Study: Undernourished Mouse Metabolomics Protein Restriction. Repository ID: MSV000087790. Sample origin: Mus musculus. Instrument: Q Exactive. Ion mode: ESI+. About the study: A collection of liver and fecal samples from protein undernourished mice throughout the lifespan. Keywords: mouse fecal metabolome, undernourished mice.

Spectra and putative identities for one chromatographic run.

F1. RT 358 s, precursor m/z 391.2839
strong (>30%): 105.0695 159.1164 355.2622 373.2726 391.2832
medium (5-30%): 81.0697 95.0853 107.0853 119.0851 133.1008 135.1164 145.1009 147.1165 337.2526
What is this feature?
C24H39O4+; most likely C24H38O4 as [M+H]+. No structure assigned. Likely class: Steroids and steroid derivatives.
Ranked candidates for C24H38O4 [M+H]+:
  CC(CCC(=O)O)C1CCC2C3CC(=O)C4CC(O)CCC4(C)C3CCC12C, p=9%
  3beta,7beta-Dihydroxychol-5-en-24-oic Acid, CC(CCC(=O)O)C1CCC2C3C(O)C=C4CC(O)CCC4(C)C3CCC12C, p=5%
  not listed, p=86%
Peak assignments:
  81.0697 C6H9+
  95.0853 C7H11+
  105.0695 C8H9+
  107.0853 C8H11+
  119.0851 C9H11+
  133.1008 C10H13+
  135.1164 C10H15+
  145.1009 C11H13+
  147.1165 C11H15+
  159.1164 C12H15+
  337.2526 C24H33O+ loss of 3 H2O
  355.2622 C24H35O2+ loss of 2 H2O
  373.2726 C24H37O3+ loss of H2O
  391.2832 C24H39O4+ precursor

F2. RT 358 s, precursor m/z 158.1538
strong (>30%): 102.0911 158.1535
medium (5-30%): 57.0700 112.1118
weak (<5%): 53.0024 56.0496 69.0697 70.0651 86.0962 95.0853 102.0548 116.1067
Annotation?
The ion is C9H20NO+. Possibly formed in the source.
Peak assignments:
  56.0496 C3H6N+
  57.0700 C4H9+
  86.0962 C5H12N+ loss of C4H8O
  95.0853 C7H11+ loss of C2H9NO
  102.0911 C5H12NO+ loss of C4H8
  112.1118 C7H14N+ loss of C2H6O
  158.1535 C9H20NO+ precursor

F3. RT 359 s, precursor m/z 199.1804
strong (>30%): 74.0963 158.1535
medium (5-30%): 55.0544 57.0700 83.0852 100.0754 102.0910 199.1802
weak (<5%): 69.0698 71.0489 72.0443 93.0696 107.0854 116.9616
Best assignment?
The ion is C11H23N2O+. Likely class: Organic carbonic acids and derivatives.
Peak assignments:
  55.0544 C4H7+
  57.0700 C4H9+
  69.0698 C5H9+
  72.0443 C3H6NO+
  74.0963 C4H12N+
  83.0852 C6H11+
  100.0754 C5H10NO+ loss of C6H13N
  102.0910 C5H12NO+ loss of C6H11N
  158.1535 C9H20NO+ loss of C2H3N
  199.1802 C11H23N2O+ precursor

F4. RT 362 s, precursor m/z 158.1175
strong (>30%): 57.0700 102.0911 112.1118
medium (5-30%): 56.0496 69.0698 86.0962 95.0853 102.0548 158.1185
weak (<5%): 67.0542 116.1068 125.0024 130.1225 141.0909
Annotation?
C8H16NO2+; most likely C8H15NO2 as [M+H]+. No structure assigned.
Peak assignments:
  56.0496 C3H6N+
  57.0700 C4H9+
  69.0698 C5H9+ loss of C3H7NO2
  86.0962 C5H12N+ loss of C3H4O2
  95.0853 C7H11+ loss of CH5NO2
  102.0548 C4H8NO2+ loss of C4H8
  102.0911 C5H12NO+ loss of C3H4O
  112.1118 C7H14N+ loss of CH2O2
  158.1185 C8H16NO2+ precursor

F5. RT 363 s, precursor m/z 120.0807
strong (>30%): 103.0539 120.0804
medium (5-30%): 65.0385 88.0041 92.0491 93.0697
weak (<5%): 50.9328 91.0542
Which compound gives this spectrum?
The ion is C8H10N+. Possibly formed in the source.
Peak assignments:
  65.0385 C5H5+ loss of C3H5N
  91.0542 C7H7+ loss of CH3N
  92.0491 C6H6N+ loss of C2H4
  93.0697 C7H9+ loss of HCN
  103.0539 C8H7+ loss of NH3
  120.0804 C8H10N+ precursor

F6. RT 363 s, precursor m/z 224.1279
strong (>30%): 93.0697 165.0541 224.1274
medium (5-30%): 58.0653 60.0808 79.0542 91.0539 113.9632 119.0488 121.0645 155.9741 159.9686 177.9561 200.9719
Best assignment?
The ion is C12H18NO3+.
Peak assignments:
  58.0653 C3H8N+
  60.0808 C3H10N+
  79.0542 C6H7+
  91.0539 C7H7+
  93.0697 C7H9+
  119.0488 C8H7O+
  121.0645 C8H9O+
  165.0541 C9H9O3+ loss of C3H9N
  224.1274 C12H18NO3+ precursor

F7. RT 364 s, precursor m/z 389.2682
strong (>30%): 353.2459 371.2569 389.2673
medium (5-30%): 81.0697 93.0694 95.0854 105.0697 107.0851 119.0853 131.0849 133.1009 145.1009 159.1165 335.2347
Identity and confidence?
The ion is C24H37O4+. Likely class: Steroids and steroid derivatives. Possibly formed in the source.
Peak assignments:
  81.0697 C6H9+
  93.0694 C7H9+
  95.0854 C7H11+
  105.0697 C8H9+
  107.0851 C8H11+
  119.0853 C9H11+
  131.0849 C10H11+
  133.1009 C10H13+
  145.1009 C11H13+
  159.1165 C12H15+
  353.2459 C24H33O2+ loss of 2 H2O
  371.2569 C24H35O3+ loss of H2O
  389.2673 C24H37O4+ precursor

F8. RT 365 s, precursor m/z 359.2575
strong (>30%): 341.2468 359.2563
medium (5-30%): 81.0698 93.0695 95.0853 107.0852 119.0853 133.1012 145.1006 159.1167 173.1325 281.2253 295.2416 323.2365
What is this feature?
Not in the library, but it fragments like 9-acetyl-17-hydroxy-10,14-dimethyl-20-oxahexacyclo[11.9.0.0<2,10>.0<4,9>.0<14, 19>.0<19,21>]docosane (CC(=O)C12CCCCC1CC1C3CC4OC45CC(O)CCC5(C)C3CCC12C) offset by -28.0313 = -C2H4. Likely C23H34O3, observed as [M+H]+. The link is tentative.
Peak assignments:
  81.0698 C6H9+
  93.0695 C7H9+
  95.0853 C7H11+
  107.0852 C8H11+
  119.0853 C9H11+
  133.1012 C10H13+
  145.1006 C11H13+
  159.1167 C12H15+
  173.1325 C13H17+
  281.2253 C21H29+ loss of C2H6O3
  323.2365 C23H31O+ loss of 2 H2O
  341.2468 C23H33O2+ loss of H2O
  359.2563 C23H35O3+ precursor

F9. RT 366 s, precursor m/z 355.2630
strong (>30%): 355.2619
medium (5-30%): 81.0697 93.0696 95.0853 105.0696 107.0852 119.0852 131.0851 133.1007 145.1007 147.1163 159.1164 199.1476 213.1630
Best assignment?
The ion is C24H35O2+. Likely class: Steroids and steroid derivatives.
Peak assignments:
  81.0697 C6H9+
  93.0696 C7H9+
  95.0853 C7H11+
  105.0696 C8H9+
  107.0852 C8H11+
  119.0852 C9H11+
  131.0851 C10H11+
  133.1007 C10H13+
  145.1007 C11H13+
  147.1163 C11H15+
  159.1164 C12H15+
  199.1476 C15H19+
  213.1630 C16H21+
  355.2619 C24H35O2+ precursor

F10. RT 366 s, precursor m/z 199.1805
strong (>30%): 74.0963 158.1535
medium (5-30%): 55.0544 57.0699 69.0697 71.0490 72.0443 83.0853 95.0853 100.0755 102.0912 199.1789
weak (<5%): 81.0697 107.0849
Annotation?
The ion is C11H23N2O+. Likely class: Organic carbonic acids and derivatives.
Peak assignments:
  55.0544 C4H7+
  57.0699 C4H9+
  69.0697 C5H9+
  71.0490 C4H7O+
  72.0443 C3H6NO+
  74.0963 C4H12N+
  83.0853 C6H11+
  95.0853 C7H11+
  100.0755 C5H10NO+ loss of C6H13N
  102.0912 C5H12NO+ loss of C6H11N
  107.0849 C8H11+ loss of C3H12N2O
  158.1535 C9H20NO+ loss of C2H3N
  199.1789 C11H23N2O+ precursor

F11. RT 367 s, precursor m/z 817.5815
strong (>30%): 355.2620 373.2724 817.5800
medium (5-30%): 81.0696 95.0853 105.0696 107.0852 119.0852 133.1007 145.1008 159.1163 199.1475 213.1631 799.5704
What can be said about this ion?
The ion is C48H81O10+. Likely class: Steroids and steroid derivatives.
Peak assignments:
  81.0696 C6H9+
  95.0853 C7H11+
  105.0696 C8H9+
  107.0852 C8H11+
  119.0852 C9H11+
  133.1007 C10H13+
  145.1008 C11H13+
  159.1163 C12H15+
  199.1475 C15H19+
  213.1631 C16H21+
  355.2620 C24H35O2+
  373.2724 C24H37O3+
  799.5704 C48H79O9+ loss of H2O
  817.5800 C48H81O10+ precursor

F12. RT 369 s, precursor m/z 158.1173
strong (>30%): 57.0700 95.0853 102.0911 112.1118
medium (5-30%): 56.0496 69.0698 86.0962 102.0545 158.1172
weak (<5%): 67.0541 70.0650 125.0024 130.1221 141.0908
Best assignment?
C8H16NO2+; most likely C8H15NO2 as [M+H]+. No structure assigned.
Peak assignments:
  56.0496 C3H6N+
  57.0700 C4H9+
  69.0698 C5H9+ loss of C3H7NO2
  70.0650 C4H8N+ loss of C4H8O2
  86.0962 C5H12N+ loss of C3H4O2
  95.0853 C7H11+ loss of CH5NO2
  102.0545 C4H8NO2+ loss of C4H8
  102.0911 C5H12NO+ loss of C3H4O
  112.1118 C7H14N+ loss of CH2O2
  130.1221 C7H16NO+ loss of CO
  158.1172 C8H16NO2+ precursor

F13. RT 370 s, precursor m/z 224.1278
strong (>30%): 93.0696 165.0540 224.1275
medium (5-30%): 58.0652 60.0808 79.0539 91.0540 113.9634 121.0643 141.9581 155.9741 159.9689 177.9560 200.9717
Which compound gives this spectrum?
The ion is C12H18NO3+.
Peak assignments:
  58.0652 C3H8N+
  60.0808 C3H10N+
  79.0539 C6H7+
  91.0540 C7H7+
  93.0696 C7H9+
  121.0643 C8H9O+
  165.0540 C9H9O3+ loss of C3H9N
  224.1275 C12H18NO3+ precursor

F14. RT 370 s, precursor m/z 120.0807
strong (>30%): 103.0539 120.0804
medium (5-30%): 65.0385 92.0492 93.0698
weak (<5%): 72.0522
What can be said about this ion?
The ion is C8H10N+.
Peak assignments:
  65.0385 C5H5+ loss of C3H5N
  92.0492 C6H6N+ loss of C2H4
  93.0698 C7H9+ loss of HCN
  103.0539 C8H7+ loss of NH3
  120.0804 C8H10N+ precursor

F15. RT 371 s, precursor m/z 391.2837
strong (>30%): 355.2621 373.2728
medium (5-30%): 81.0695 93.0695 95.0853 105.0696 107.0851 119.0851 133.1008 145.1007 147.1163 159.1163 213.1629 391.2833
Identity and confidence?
Level 2: cholic acid | C24H40O5 | [M+H-H2O]+ | CC(CCC(=O)O)C1CCC2C3C(O)CC4CC(O)CCC4(C)C3CC(O)C12C. (Lipids and lipid-like molecules > Steroids and steroid derivatives).
Peak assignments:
  81.0695 C6H9+
  93.0695 C7H9+
  95.0853 C7H11+
  105.0696 C8H9+
  107.0851 C8H11+
  119.0851 C9H11+
  133.1008 C10H13+
  145.1007 C11H13+
  147.1163 C11H15+
  159.1163 C12H15+
  213.1629 C16H21+
  355.2621 C24H35O2+ loss of 2 H2O
  373.2728 C24H37O3+ loss of H2O
  391.2833 C24H39O4+ precursor

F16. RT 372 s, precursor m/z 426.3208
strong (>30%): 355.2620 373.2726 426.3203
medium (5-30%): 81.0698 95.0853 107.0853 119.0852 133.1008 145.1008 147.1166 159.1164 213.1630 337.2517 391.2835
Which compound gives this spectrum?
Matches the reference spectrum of cholic acid. Formula C24H40O5, ion [M+NH4]+, structure CC(CCC(=O)O)C1CCC2C3C(O)CC4CC(O)CCC4(C)C3CC(O)C12C. Compound class: Steroids and steroid derivatives.
Peak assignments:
  81.0698 C6H9+
  95.0853 C7H11+
  107.0853 C8H11+
  119.0852 C9H11+
  133.1008 C10H13+
  145.1008 C11H13+
  147.1166 C11H15+
  159.1164 C12H15+
  213.1630 C16H21+
  337.2517 C24H33O+ loss of H11NO4
  355.2620 C24H35O2+ loss of H9NO3
  373.2726 C24H37O3+ loss of 2 H2O + NH3
  426.3203 C24H44NO5+ precursor

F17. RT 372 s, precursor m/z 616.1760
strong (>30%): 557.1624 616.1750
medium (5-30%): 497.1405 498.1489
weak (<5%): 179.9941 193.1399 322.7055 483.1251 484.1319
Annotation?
Unassigned.

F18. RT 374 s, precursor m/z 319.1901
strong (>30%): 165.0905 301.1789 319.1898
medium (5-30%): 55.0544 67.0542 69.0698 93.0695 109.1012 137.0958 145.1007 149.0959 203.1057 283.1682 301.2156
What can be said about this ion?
The ion is C19H27O4+.
Peak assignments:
  55.0544 C4H7+
  67.0542 C5H7+
  69.0698 C5H9+
  93.0695 C7H9+
  109.1012 C8H13+
  137.0958 C9H13O+
  145.1007 C11H13+
  149.0959 C10H13O+
  165.0905 C10H13O2+
  203.1057 C13H15O2+
  283.1682 C19H23O2+ loss of 2 H2O
  301.1789 C19H25O3+ loss of H2O
  319.1898 C19H27O4+ precursor

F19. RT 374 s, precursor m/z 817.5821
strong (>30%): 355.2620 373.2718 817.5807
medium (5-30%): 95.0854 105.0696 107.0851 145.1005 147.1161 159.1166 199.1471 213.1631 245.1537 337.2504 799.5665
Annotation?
The ion is C48H81O10+. Likely class: Steroids and steroid derivatives.
Peak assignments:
  95.0854 C7H11+
  105.0696 C8H9+
  107.0851 C8H11+
  145.1005 C11H13+
  147.1161 C11H15+
  159.1166 C12H15+
  199.1471 C15H19+
  213.1631 C16H21+
  245.1537 C16H21O2+
  355.2620 C24H35O2+
  373.2718 C24H37O3+
  817.5807 C48H81O10+ precursor

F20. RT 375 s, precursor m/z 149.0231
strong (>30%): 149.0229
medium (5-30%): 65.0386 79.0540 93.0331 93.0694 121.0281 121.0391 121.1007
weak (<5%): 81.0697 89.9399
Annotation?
The ion is C8H5O3+.
Peak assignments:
  65.0386 C5H5+ loss of C3O3
  93.0331 C6H5O+ loss of C2O2
  121.0281 C7H5O2+ loss of CO
  149.0229 C8H5O3+ precursor

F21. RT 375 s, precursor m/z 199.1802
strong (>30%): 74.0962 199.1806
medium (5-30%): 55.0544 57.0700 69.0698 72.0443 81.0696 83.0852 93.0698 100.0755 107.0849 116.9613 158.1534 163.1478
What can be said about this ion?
C11H23N2O+; most likely C11H22N2O as [M+H]+. No structure assigned. Likely class: Organic carbonic acids and derivatives.
Ranked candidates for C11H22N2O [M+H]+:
  3-cyclohexyl-1,1-diethylurea, CCN(CC)C(=O)NC1CCCCC1, p=32%
  not listed, p=68%
Peak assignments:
  55.0544 C4H7+
  57.0700 C4H9+
  69.0698 C5H9+
  72.0443 C3H6NO+
  74.0962 C4H12N+
  81.0696 C6H9+
  83.0852 C6H11+
  93.0698 C7H9+
  100.0755 C5H10NO+ loss of C6H13N
  107.0849 C8H11+ loss of C3H12N2O
  158.1534 C9H20NO+ loss of C2H3N
  199.1806 C11H23N2O+ precursor

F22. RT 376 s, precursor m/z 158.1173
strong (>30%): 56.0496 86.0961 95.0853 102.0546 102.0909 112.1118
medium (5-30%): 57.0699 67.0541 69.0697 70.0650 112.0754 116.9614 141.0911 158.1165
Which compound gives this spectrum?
The ion is C8H16NO2+.
Ranked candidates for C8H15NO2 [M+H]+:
  2-aminooct-4-enoic acid, CCCC=CCC(N)C(=O)O, p=13%
  2-amino-6-methylhept-5-enoic acid, CC(C)=CCCC(N)C(=O)O, p=3%
  not listed, p=84%
Peak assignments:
  56.0496 C3H6N+
  57.0699 C4H9+
  67.0541 C5H7+ loss of C3H9NO2
  69.0697 C5H9+ loss of C3H7NO2
  70.0650 C4H8N+ loss of C4H8O2
  86.0961 C5H12N+ loss of C3H4O2
  95.0853 C7H11+ loss of CH5NO2
  102.0546 C4H8NO2+ loss of C4H8
  102.0909 C5H12NO+ loss of C3H4O
  112.0754 C6H10NO+ loss of C2H6O
  112.1118 C7H14N+ loss of CH2O2
  141.0911 C8H13O2+ loss of NH3
  158.1165 C8H16NO2+ precursor

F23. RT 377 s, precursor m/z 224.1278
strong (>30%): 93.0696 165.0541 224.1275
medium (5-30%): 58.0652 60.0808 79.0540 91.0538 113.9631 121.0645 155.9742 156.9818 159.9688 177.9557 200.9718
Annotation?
The ion is C12H18NO3+.
Peak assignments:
  58.0652 C3H8N+
  60.0808 C3H10N+
  79.0540 C6H7+
  91.0538 C7H7+
  93.0696 C7H9+
  121.0645 C8H9O+
  165.0541 C9H9O3+ loss of C3H9N
  224.1275 C12H18NO3+ precursor

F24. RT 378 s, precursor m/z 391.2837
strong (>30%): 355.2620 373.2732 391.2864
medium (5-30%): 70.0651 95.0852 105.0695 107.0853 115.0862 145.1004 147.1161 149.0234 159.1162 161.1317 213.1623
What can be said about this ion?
Formula only (level 4): ion C24H39O4+; adduct uncertain.
Peak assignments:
  95.0852 C7H11+
  105.0695 C8H9+
  107.0853 C8H11+
  145.1004 C11H13+
  147.1161 C11H15+
  149.0234 C8H5O3+
  159.1162 C12H15+
  161.1317 C12H17+
  213.1623 C16H21+
  355.2620 C24H35O2+ loss of 2 H2O
  373.2732 C24H37O3+ loss of H2O
  391.2864 C24H39O4+ precursor

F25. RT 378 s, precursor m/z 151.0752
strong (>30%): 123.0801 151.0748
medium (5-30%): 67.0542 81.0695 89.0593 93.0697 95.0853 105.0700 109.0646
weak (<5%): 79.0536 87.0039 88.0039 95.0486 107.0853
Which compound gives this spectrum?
The ion is C9H11O2+.
Peak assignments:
  67.0542 C5H7+ loss of C4H4O2
  79.0536 C6H7+ loss of C3H4O2
  81.0695 C6H9+ loss of C3H2O2
  93.0697 C7H9+ loss of C2H2O2
  95.0486 C6H7O+ loss of C3H4O
  95.0853 C7H11+ loss of C2O2
  105.0700 C8H9+ loss of CH2O2
  107.0853 C8H11+ loss of CO2
  109.0646 C7H9O+ loss of C2H2O
  123.0801 C8H11O+ loss of CO
  151.0748 C9H11O2+ precursor

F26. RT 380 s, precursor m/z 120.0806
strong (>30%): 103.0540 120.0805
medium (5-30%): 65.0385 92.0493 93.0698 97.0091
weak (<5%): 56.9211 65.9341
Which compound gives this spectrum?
The ion is C8H10N+.
Peak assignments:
  65.0385 C5H5+ loss of C3H5N
  92.0493 C6H6N+ loss of C2H4
  93.0698 C7H9+ loss of HCN
  103.0540 C8H7+ loss of NH3
  120.0805 C8H10N+ precursor

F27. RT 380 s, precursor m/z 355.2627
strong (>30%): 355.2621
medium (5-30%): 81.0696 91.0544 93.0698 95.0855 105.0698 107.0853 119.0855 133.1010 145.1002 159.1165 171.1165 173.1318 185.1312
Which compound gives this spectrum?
The ion is C24H35O2+. Likely class: Steroids and steroid derivatives.
Ranked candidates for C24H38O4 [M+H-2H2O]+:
  Apocholic acid, CC(CCC(=O)O)C1CCC2=C3CCC4CC(O)CCC4(C)C3CC(O)C21C, p=16%
  CC(CCC(=O)O)C1CCC2C3C(O)CC4CCC=CC4(C)C3CC(O)C12C, p=11%
  not listed, p=73%
Peak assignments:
  81.0696 C6H9+
  91.0544 C7H7+
  93.0698 C7H9+
  95.0855 C7H11+
  105.0698 C8H9+
  107.0853 C8H11+
  119.0855 C9H11+
  133.1010 C10H13+
  145.1002 C11H13+
  159.1165 C12H15+
  171.1165 C13H15+
  173.1318 C13H17+
  185.1312 C14H17+
  355.2621 C24H35O2+ precursor

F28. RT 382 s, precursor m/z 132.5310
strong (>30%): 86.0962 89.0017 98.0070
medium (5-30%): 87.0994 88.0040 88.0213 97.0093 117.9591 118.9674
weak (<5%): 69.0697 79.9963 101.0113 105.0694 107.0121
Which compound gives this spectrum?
No confident match or formula.

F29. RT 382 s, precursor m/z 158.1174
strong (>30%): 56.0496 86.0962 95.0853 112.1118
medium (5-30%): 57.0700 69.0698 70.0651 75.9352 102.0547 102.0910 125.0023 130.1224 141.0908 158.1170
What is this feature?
The ion is C8H16NO2+.
Ranked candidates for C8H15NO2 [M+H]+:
  2-aminooct-4-enoic acid, CCCC=CCC(N)C(=O)O, p=12%
  2-amino-6-methylhept-5-enoic acid, CC(C)=CCCC(N)C(=O)O, p=3%
  not listed, p=85%
Peak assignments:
  56.0496 C3H6N+
  57.0700 C4H9+
  69.0698 C5H9+ loss of C3H7NO2
  70.0651 C4H8N+ loss of C4H8O2
  86.0962 C5H12N+ loss of C3H4O2
  95.0853 C7H11+ loss of CH5NO2
  102.0547 C4H8NO2+ loss of C4H8
  102.0910 C5H12NO+ loss of C3H4O
  112.1118 C7H14N+ loss of CH2O2
  130.1224 C7H16NO+ loss of CO
  141.0908 C8H13O2+ loss of NH3
  158.1170 C8H16NO2+ precursor

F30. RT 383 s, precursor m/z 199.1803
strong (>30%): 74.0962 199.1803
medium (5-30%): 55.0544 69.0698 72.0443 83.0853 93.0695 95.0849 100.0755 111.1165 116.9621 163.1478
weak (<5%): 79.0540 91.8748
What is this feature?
C11H23N2O+; most likely C11H22N2O as [M+H]+. No structure assigned. Likely class: Organic carbonic acids and derivatives.
Ranked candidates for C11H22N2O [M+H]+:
  3-cyclohexyl-1,1-diethylurea, CCN(CC)C(=O)NC1CCCCC1, p=20%
  not listed, p=80%
Peak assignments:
  55.0544 C4H7+
  69.0698 C5H9+
  72.0443 C3H6NO+
  74.0962 C4H12N+
  79.0540 C6H7+
  83.0853 C6H11+
  93.0695 C7H9+
  95.0849 C7H11+
  100.0755 C5H10NO+ loss of C6H13N
  111.1165 C8H15+ loss of C3H8N2O
  199.1803 C11H23N2O+ precursor

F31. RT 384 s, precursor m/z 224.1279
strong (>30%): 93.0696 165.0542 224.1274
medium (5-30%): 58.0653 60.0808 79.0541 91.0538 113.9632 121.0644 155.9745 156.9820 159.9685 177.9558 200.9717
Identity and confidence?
The ion is C12H18NO3+.
Peak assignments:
  58.0653 C3H8N+
  60.0808 C3H10N+
  79.0541 C6H7+
  91.0538 C7H7+
  93.0696 C7H9+
  121.0644 C8H9O+
  165.0542 C9H9O3+ loss of C3H9N
  224.1274 C12H18NO3+ precursor

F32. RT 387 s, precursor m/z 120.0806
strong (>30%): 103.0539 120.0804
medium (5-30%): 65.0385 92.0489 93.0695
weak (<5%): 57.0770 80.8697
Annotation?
The ion is C8H10N+. Possibly formed in the source.
Peak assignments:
  65.0385 C5H5+ loss of C3H5N
  92.0489 C6H6N+ loss of C2H4
  93.0695 C7H9+ loss of HCN
  103.0539 C8H7+ loss of NH3
  120.0804 C8H10N+ precursor

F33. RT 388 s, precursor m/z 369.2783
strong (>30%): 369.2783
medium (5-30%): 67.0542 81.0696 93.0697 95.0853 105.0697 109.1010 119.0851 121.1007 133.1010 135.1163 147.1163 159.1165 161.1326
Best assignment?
The ion is C25H37O2+. Likely class: Steroids and steroid derivatives.
Peak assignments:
  67.0542 C5H7+
  81.0696 C6H9+
  93.0697 C7H9+
  95.0853 C7H11+
  105.0697 C8H9+
  109.1010 C8H13+
  119.0851 C9H11+
  121.1007 C9H13+
  133.1010 C10H13+
  135.1163 C10H15+
  147.1163 C11H15+
  159.1165 C12H15+
  161.1326 C12H17+
  369.2783 C25H37O2+ precursor
